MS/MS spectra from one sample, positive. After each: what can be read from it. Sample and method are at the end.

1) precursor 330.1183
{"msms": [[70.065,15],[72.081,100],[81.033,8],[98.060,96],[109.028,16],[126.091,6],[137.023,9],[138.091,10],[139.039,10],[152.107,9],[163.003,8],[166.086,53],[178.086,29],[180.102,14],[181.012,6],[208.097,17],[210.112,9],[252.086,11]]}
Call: Assigned ions: 98.060 C5H8NO+, 72.081 C4H10N+. Ion formula C14H20NO8+; adduct and structure open. Estimated probability 0.99. RT = 3.7 min

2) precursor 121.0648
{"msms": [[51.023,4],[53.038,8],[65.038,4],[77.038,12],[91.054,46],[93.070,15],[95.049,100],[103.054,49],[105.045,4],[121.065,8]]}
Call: Assigned ions: 103.054 C8H7+, 95.049 C6H7O+, 91.054 C7H7+. Ion formula C8H9O+; adduct and structure open. Estimated probability 1.00. RT = 1.1 min

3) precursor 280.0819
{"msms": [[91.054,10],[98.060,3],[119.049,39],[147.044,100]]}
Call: Ion formula C13H14NO6+; adduct and structure open. Likely class: Carboxylic acids and derivatives. Estimated probability 0.99. RT = 3.3 min

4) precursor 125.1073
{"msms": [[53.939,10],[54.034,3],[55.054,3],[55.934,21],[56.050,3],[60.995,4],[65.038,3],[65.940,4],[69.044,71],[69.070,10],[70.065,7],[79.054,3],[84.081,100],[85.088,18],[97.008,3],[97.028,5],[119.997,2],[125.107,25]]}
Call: Ion formula C7H13N2+; adduct and structure open. Estimated probability 1.00. RT = 1.2 min

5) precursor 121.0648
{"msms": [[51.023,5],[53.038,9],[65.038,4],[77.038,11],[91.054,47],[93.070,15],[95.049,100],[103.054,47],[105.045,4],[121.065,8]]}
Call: Ion formula C8H9O+; adduct and structure open. Estimated probability 1.00. RT = 1.1 min

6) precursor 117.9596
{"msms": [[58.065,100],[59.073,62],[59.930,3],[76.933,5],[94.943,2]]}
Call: Unassigned. RT = 2.2 min

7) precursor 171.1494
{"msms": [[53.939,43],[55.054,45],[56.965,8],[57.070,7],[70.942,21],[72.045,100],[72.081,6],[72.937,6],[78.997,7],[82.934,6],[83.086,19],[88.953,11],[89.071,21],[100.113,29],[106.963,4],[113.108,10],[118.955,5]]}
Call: Ion C9H19N2O+, likely [M+H]+ of C9H18N2O; structure open. Estimated probability 0.90. RT = 1.5 min.
Chance of each structure for C9H18N2O [M+H]+: 3-Cyclohexyl-1,1-dimethylurea, CN(C)C(=O)NC1CCCCC1 (0.32); other (0.68)

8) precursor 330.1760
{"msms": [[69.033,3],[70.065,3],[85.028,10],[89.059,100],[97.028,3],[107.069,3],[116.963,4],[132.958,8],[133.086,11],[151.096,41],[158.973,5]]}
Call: Ion C12H28NO9+, likely [M+NH4]+ of C12H24O9; structure open. Likely class: Organooxygen compounds. Estimated probability 0.99. RT = 1.4 min.
Chance of each structure for C12H24O9 [M+NH4]+: OCCOCCOCCOC1OC(CO)C(O)C(O)C1O (in silico) (0.17); other (0.83)

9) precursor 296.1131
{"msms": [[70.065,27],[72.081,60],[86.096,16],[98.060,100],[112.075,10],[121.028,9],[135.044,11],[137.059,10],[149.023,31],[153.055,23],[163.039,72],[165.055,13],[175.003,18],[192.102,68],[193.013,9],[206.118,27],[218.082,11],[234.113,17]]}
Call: Peaks explained: 206.118 C12H16NO2+, 192.102 C11H14NO2+, 163.039 C9H7O3+, 149.023 C8H5O3+, 98.060 C5H8NO+, 72.081 C4H10N+. Ion C14H18NO6+, likely [M+H]+ of C14H17NO6; structure open. Estimated probability 0.92. RT = 3.4 min

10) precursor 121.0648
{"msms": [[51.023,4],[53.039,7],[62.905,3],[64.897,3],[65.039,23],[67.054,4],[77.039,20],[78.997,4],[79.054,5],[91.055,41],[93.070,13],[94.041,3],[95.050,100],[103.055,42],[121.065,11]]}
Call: Assigned ions: 103.055 C8H7+, 95.050 C6H7O+, 93.070 C7H9+, 91.055 C7H7+, 77.039 C6H5+, 65.039 C5H5+. Ion formula C8H9O+; adduct and structure open. Estimated probability 1.00. RT = 1.4 min

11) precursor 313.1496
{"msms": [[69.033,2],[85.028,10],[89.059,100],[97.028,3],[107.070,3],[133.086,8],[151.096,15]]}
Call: Ion C12H25O9+, likely [M+H]+ of C12H24O9; structure open. Likely class: Organooxygen compounds. Estimated probability 0.93. RT = 1.3 min.
Chance of each structure for C12H24O9 [M+H]+: OCCOCCOCCOC1OC(CO)C(O)C(O)C1O (in silico) (0.18); other (0.82)

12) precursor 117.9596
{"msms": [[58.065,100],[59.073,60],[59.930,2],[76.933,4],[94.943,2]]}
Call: Not annotated. RT = 2.9 min

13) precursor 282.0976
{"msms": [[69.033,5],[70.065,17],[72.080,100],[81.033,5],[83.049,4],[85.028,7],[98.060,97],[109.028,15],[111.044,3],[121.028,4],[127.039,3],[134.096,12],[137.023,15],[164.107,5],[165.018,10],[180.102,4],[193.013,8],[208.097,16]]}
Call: Fragment formulas: 208.097 C11H14NO3+, 98.060 C5H8NO+, 72.080 C4H10N+, 70.065 C4H8N+. Ion C13H16NO6+, likely [M+H]+ of C13H15NO6; structure open. Estimated probability 0.88. RT = 1.8 min

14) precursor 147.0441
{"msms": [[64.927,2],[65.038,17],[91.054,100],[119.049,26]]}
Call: Ion formula C9H7O2+; adduct and structure open. Estimated probability 1.00. RT = 3.3 min

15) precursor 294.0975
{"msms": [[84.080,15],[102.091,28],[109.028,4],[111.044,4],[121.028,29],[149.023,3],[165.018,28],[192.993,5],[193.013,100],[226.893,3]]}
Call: Assigned ions: 193.013 C9H5O5+, 165.018 C8H5O4+, 121.028 C7H5O2+. Ion C14H16NO6+, likely [M+H]+ of C14H15NO6; structure open. Estimated probability 0.84. RT = 2.9 min.
Chance of each structure for C14H15NO6 [M+H]+: O=C(O)c1ccc(C(=O)N2CCC(O)CC2)c(C(=O)O)c1 (in silico) (0.09); O=C(O)c1ccc(C(=O)NCC2CCCO2)c(C(=O)O)c1 (0.05); other (0.86)

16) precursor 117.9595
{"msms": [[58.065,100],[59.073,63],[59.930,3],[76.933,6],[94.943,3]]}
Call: No confident match or formula. RT = 1.4 min

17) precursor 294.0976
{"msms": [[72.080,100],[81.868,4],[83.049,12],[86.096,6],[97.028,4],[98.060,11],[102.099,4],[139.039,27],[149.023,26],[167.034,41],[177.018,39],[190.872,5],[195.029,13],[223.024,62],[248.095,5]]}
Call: Tentative composition C14H16NO6+. Estimated probability 0.58. RT = 3.2 min

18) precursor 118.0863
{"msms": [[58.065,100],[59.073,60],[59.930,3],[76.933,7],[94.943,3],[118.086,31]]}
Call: Ion formula C5H12NO2+; adduct and structure open. Likely class: Carboxylic acids and derivatives. Estimated probability 1.00. RT = 1.9 min

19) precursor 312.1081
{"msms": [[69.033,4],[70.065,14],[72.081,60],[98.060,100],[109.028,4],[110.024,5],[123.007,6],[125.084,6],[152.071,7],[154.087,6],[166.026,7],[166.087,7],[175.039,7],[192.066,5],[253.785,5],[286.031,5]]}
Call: Ion formula C14H18NO7+; adduct and structure open. Another ion of the same compound would help confirm this. Estimated probability 0.94. RT = 3.7 min

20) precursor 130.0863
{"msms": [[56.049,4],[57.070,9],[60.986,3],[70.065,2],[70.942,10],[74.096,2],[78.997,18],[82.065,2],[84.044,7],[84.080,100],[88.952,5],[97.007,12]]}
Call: Fragment formulas: 84.080 C5H10N+, 84.044 C4H6NO+, 57.070 C4H9+. Ion formula C6H12NO2+; adduct and structure open. Likely class: Carboxylic acids and derivatives. Estimated probability 1.00. RT = 1.7 min

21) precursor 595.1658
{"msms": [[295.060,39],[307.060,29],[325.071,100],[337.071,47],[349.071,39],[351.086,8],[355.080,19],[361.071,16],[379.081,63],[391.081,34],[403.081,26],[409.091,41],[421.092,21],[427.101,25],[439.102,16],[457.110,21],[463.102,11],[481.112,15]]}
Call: Peaks explained: 337.071 C19H13O6+, 325.071 C18H13O6+, 307.060 C18H11O5+, 295.060 C17H11O5+. Level 2: Vicenin 2 | C27H30O15 | [M+H]+ | O=c1cc(-c2ccc(O)cc2)oc2c(C3OC(CO)C(O)C(O)C3O)c(O)c(C3OC(CO)C(O)C(O)C3O)c(O)c12. Compound class: Phenylpropanoids and polyketides / Flavonoids. RT = 3.6 min

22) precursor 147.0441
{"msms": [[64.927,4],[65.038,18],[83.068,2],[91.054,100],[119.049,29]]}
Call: Peaks explained: 119.049 C8H7O+, 91.054 C7H7+, 65.038 C5H5+. Ion formula C9H7O2+; adduct and structure open. Estimated probability 1.00. RT = 3.6 min

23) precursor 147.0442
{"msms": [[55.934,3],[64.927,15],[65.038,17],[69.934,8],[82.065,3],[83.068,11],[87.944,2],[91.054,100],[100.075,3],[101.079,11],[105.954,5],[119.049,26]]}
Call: Ion formula C9H7O2+; adduct and structure open. Estimated probability 1.00. RT = 2.9 min

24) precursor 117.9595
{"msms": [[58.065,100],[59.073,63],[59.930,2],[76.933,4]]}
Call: Unassigned. RT = 3.3 min

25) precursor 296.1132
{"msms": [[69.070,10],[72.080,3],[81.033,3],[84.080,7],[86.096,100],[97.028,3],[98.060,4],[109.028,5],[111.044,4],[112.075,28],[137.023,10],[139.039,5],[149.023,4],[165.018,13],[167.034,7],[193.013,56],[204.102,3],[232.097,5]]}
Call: Ion C14H18NO6+, likely [M+H]+ of C14H17NO6; structure open. Estimated probability 0.84. RT = 3.5 min

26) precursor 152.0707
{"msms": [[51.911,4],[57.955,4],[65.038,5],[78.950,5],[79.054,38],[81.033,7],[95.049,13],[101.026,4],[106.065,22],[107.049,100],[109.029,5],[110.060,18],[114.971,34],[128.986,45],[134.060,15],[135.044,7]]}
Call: Ion formula C8H10NO2+; adduct and structure open. Estimated probability 1.00. RT = 2.1 min

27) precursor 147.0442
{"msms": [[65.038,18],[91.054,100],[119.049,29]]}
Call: Fragments: 119.049 C8H7O+, 91.054 C7H7+, 65.038 C5H5+. Ion formula C9H7O2+; adduct and structure open. Estimated probability 1.00. RT = 3.4 min

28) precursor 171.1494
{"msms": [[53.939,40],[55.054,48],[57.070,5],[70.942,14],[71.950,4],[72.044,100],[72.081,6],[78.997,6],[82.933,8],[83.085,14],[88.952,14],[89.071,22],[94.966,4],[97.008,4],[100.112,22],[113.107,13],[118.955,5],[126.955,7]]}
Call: Ion C9H19N2O+, likely [M+H]+ of C9H18N2O; structure open. Estimated probability 0.98. RT = 1.6 min.
Chance of each structure for C9H18N2O [M+H]+: 3-Cyclohexyl-1,1-dimethylurea, CN(C)C(=O)NC1CCCCC1 (0.36); other (0.64)

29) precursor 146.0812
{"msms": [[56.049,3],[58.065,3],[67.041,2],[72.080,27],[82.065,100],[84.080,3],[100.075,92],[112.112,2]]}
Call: Peaks explained: 100.075 C5H10NO+, 82.065 C5H8N+, 72.080 C4H10N+. Ion C6H12NO3+, likely [M+H]+ of C6H11NO3; structure open. Likely class: Carboxylic acids and derivatives. Estimated probability 0.99. RT = 3.3 min.
Chance of each structure for C6H11NO3 [M+H]+: CN1CC(O)CC1C(=O)O (0.37); O=C(O)C1CCC(O)CN1 (0.07); (4-hydroxy-1-methylpyrrolidin-2-yl) formate, CN1CC(O)CC1OC=O (0.04); other (0.52)

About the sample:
Sample origin: Piper
Mass spectrometer: Orbitrap ID-X
Preparation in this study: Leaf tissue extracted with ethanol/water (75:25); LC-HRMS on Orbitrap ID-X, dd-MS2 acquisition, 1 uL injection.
Method: LC-HRMS Orbitrap ID-X, dd-MS2, 1 uL injection
Extract: ethanol/water 75:25
Material: leaf
Data set: Piper Plants LC-HRMS Screening
